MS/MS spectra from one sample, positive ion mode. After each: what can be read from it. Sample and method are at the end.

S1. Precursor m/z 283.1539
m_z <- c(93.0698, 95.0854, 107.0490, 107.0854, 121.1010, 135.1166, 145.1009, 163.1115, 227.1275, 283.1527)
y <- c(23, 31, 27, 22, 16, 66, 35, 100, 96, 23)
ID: Ion formula C15H23O5+; adduct and structure open. Elutes at 3.7 min.

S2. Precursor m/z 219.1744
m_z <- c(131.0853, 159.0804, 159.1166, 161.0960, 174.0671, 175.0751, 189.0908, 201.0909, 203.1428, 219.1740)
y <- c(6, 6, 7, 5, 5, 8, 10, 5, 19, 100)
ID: Ion formula C15H23O+; adduct and structure open. Elutes at 3.7 min.

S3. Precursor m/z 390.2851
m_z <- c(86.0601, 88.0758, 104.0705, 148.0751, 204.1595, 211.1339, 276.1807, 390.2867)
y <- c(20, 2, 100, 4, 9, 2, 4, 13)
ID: Ion formula probably C20H40NO6+. This ion alone may not settle the call. Elutes at 3.7 min.

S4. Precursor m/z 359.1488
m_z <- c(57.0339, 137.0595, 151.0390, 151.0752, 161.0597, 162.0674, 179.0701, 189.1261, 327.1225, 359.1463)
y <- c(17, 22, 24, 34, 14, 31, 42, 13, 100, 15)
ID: Ion formula C20H23O6+; adduct and structure open. Elutes at 3.7 min.

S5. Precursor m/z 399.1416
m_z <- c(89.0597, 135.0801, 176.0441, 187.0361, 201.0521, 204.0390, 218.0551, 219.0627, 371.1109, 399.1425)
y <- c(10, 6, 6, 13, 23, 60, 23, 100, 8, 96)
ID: Ion C20H24NaO7+, likely [M+Na]+ of C20H24O7; structure open. Elutes at 3.7 min.

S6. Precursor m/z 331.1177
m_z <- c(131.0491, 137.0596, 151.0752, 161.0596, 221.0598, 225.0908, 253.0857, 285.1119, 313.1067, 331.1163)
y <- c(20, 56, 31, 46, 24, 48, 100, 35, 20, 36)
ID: Ion C18H19O6+, likely [M+H]+ of C18H18O6; structure open. Elutes at 3.7 min.
Possible structures for C18H18O6 [M+H]+ (probability): Ficusal, COc1cc(C2Oc3c(OC)cc(C=O)cc3C2CO)ccc1O (29%) | COc1cc(O)cc(C2Oc3c(OC)cc(C=O)cc3C2CO)c1 (5%) | 3,4-bis(4-hydroxy-3-methoxyphenyl)oxolan-2-one, COc1cc(C2COC(=O)C2c2ccc(O)c(OC)c2)ccc1O (5%) | something else (61%)

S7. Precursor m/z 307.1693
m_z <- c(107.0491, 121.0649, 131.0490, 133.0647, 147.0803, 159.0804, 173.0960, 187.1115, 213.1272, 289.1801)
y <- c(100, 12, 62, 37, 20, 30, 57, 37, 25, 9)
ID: Ion formula C21H23O2+; adduct and structure open. Elutes at 3.7 min.

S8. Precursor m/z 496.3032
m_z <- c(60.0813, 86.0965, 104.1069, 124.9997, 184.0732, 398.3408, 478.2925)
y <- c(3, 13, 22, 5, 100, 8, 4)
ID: [M+H]+ of PC 15:0, C23H46NO8P. Elutes at 3.8 min.

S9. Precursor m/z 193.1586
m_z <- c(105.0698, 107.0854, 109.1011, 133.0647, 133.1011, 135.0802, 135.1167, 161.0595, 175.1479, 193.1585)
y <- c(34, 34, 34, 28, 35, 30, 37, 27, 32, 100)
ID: Ion formula C13H21O+; adduct and structure open. Elutes at 3.8 min.

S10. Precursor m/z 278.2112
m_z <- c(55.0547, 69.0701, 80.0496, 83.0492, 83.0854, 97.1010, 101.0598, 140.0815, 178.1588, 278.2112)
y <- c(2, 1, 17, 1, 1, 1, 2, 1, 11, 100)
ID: Ion formula C17H28NO2+; adduct and structure open. Elutes at 3.8 min.
Possible structures for C17H28NO2 [M]+ (probability): 12-pyridin-1-ium-1-yldodecanoic acid, O=C(O)CCCCCCCCCCC[n+]1ccccc1 (38%) | something else (62%)

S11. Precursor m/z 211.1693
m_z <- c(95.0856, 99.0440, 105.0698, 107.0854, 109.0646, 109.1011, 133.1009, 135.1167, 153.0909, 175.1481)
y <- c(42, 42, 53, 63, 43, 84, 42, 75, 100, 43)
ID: Ion C13H23O2+, likely [M+H]+ of C13H22O2; structure open. Elutes at 3.8 min.
Possible structures for C13H22O2 [M+H]+ (probability): CC(=O)CCC=C(C)CCC(=O)C(C)C (in silico) (9%) | C=C1CCC(O)C(C)(C)C1CCC(C)=O (7%) | 4-(4-hydroxy-2,6,6-trimethylcyclohexen-1-yl)butan-2-one, CC(=O)CCC1=C(C)CC(O)CC1(C)C (4%) | something else (80%)

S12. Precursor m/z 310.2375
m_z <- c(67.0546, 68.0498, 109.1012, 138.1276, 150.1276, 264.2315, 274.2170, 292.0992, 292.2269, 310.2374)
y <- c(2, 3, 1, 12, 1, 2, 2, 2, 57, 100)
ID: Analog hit: FA 18:3;O2 | [M+H]+ | delta -0.9840 | +HN -O. Formula C18H31NO3, [M+H]+. The scaffold is a hypothesis. Elutes at 3.8 min.

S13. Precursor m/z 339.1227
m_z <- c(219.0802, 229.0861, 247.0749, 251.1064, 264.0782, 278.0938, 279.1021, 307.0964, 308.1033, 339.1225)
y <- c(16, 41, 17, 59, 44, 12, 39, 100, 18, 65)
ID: Ion formula C20H19O5+; adduct and structure open. Elutes at 3.8 min.

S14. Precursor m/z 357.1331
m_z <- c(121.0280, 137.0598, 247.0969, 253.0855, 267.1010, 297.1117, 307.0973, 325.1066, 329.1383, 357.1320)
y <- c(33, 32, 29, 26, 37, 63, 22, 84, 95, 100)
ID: Ion formula C20H21O6+; adduct and structure open. Elutes at 3.8 min.

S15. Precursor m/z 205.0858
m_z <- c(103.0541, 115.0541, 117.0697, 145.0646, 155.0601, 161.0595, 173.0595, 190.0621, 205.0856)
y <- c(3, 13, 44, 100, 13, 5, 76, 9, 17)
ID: Level 3: related to the [M+H-H2O]+ ion of Sinapyl alcohol, COc1cc(C=CCO)cc(OC)c1O, with +C (+12.0000 Da). That gives C12H13O3+. Elutes at 3.8 min.

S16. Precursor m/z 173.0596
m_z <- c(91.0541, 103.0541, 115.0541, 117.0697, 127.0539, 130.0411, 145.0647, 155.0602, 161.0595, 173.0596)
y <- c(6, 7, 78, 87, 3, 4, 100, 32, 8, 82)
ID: Ion formula C11H9O2+; adduct and structure open. Elutes at 3.8 min.

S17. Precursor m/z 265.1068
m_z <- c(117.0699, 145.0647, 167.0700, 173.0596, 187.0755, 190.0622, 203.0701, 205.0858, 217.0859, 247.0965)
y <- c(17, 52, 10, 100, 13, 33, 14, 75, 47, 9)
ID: Ion formula C14H17O5+; adduct and structure open. Elutes at 3.9 min.

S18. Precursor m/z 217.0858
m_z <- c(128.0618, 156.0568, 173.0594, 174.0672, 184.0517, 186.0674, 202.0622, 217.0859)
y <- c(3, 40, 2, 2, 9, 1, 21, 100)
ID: Ion formula C13H13O3+; adduct and structure open. Elutes at 3.9 min.

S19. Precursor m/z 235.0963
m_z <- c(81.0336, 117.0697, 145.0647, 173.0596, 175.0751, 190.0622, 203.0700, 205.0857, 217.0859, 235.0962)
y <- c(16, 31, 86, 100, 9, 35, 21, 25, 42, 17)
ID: Ion C13H15O4+, likely [M+H]+ of C13H14O4; structure open. Elutes at 3.9 min.

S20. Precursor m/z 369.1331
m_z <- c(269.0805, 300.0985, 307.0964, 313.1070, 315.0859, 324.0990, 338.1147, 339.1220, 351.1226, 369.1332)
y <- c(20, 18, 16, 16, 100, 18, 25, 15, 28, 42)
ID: Ion formula C21H21O6+; adduct and structure open. Elutes at 3.9 min.

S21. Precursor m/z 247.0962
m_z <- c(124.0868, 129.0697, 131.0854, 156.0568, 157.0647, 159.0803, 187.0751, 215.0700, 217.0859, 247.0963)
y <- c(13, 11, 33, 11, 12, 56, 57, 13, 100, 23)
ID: Ion formula C14H15O4+; adduct and structure open. This ion alone may not settle the call. Elutes at 3.9 min.

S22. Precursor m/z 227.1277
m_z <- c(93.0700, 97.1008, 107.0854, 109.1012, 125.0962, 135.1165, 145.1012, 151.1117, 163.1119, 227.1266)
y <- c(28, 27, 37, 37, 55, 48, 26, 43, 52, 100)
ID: Ion C12H19O4+, likely [M+H]+ of C12H18O4; structure open. Elutes at 3.9 min.

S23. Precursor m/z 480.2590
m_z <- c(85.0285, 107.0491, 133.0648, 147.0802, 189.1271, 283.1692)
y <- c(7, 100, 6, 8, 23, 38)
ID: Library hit: 2-[1,7-bis(4-hydroxyphenyl)heptan-3-yloxy]-6-(hydroxymethyl)oxane-3,4,5-triol; C25H34O8; [M+NH4]+; OCC1OC(OC(CCCCc2ccc(O)cc2)CCc2ccc(O)cc2)C(O)C(O)C1O. No standard was run, so an isomer is possible. Elutes at 3.9 min.

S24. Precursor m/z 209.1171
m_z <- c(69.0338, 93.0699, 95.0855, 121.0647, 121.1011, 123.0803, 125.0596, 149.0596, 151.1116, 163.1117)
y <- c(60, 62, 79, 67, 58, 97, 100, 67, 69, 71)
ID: Ion formula C12H17O3+; adduct and structure open. Elutes at 3.9 min.

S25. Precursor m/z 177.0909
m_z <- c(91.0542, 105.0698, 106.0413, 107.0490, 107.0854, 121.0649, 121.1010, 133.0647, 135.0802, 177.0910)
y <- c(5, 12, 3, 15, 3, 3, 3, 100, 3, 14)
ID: Ion formula C11H13O2+; adduct and structure open. Elutes at 4.0 min.

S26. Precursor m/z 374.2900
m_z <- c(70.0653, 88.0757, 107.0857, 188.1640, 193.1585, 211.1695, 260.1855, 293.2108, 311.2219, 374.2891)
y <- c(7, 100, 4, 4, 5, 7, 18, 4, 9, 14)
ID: Ion formula probably C20H40NO5+. Elutes at 4.0 min.

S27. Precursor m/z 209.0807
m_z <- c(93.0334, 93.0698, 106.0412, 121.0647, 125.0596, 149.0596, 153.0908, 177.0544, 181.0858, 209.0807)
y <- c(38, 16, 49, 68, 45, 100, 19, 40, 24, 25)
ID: Ion formula C11H13O4+; adduct and structure open. Elutes at 4.0 min.

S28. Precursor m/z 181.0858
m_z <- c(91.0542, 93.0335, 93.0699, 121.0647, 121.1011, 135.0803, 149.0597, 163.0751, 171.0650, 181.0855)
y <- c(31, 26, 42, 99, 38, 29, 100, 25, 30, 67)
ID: Ion formula C10H13O3+; adduct and structure open. Elutes at 4.0 min.

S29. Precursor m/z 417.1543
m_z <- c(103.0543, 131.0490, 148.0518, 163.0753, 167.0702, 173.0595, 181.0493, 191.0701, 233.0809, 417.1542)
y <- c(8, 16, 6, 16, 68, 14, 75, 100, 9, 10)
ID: Ion formula C22H25O8+; adduct and structure open. Elutes at 4.0 min.

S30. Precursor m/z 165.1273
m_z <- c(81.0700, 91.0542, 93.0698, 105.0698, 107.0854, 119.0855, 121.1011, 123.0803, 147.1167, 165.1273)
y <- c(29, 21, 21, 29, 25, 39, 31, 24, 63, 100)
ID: Ion formula C11H17O+; adduct and structure open. Likely class: Organooxygen compounds. Elutes at 4.1 min.

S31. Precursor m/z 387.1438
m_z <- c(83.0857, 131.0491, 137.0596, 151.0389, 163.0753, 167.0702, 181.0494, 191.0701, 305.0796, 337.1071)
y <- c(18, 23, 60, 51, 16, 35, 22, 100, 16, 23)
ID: Ion formula C21H23O7+; adduct and structure open. Elutes at 4.1 min.

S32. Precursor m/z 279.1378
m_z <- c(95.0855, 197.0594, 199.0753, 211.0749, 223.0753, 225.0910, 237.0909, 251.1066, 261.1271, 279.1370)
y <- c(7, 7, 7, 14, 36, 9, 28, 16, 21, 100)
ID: Ion formula C19H19O2+; adduct and structure open. Elutes at 4.1 min.

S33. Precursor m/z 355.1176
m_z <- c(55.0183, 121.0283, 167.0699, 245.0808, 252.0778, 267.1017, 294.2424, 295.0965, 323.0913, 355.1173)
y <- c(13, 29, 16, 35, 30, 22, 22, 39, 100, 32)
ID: Ion C20H19O6+, likely [M+H]+ of C20H18O6; structure open. Elutes at 4.1 min.
Possible structures for C20H18O6 [M+H]+ (probability): COC1=C(c2ccc(O)cc2)C2(CO2)C(OC)(c2ccc(O)cc2)C1=O (7%) | 3-Hydroxyterphenyllin, COc1cc(-c2ccc(O)cc2)c(OC)c(O)c1-c1ccc(O)c(O)c1 (3%) | something else (90%)

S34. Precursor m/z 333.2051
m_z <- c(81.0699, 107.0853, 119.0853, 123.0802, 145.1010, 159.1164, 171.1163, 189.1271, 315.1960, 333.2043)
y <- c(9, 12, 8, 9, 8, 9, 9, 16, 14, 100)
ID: Ion formula C20H29O4+; adduct and structure open. Elutes at 4.1 min.

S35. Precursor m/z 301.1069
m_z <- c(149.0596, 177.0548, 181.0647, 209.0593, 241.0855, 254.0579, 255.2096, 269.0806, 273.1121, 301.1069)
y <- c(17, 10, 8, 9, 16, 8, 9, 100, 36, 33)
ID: Ion formula C17H17O5+; adduct and structure open. Elutes at 4.1 min.

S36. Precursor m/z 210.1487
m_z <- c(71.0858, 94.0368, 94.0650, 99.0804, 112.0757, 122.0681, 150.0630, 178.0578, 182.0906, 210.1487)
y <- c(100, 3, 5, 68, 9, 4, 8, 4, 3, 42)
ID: Ion formula C12H20NO2+; adduct and structure open. Elutes at 4.1 min.

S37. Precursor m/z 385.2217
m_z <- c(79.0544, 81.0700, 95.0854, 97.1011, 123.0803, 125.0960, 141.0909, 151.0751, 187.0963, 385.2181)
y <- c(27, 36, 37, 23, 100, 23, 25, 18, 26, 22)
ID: Ion formula probably C20H33O7+. This ion alone may not settle the call. Elutes at 4.2 min.

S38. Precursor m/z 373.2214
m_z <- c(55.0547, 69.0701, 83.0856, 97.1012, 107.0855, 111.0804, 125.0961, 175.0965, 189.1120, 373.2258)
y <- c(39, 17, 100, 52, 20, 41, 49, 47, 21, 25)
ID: Ion formula probably C19H33O7+. Elutes at 4.2 min.

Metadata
Source given for the study: environmental samples
Instrument: Q Exactive
Method: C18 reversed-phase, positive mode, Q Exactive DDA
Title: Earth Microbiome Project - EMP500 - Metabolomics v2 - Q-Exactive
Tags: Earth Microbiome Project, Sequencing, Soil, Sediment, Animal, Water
